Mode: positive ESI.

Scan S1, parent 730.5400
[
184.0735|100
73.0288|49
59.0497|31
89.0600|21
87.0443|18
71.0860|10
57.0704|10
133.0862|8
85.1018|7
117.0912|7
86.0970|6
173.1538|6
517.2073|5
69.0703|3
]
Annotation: PC 32:2, C40H76NO8P, [M+H]+; phosphatidylcholine by its class-specific fragments. Only the total of carbons and double bonds is known. RT = 4.9 min.
Fragment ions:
57.0704 C4H9+
59.0497 C3H7O+
71.0860 C5H11+
73.0288 C3H5O2+
85.1018 C6H13+
86.0970 C5H12N+
87.0443 C4H7O2+
117.0912 C6H13O2+
173.1538 C10H21O2+
184.0735 C5H15NO4P+

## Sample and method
Acquired on: Q Exactive
Run type: blank
Method: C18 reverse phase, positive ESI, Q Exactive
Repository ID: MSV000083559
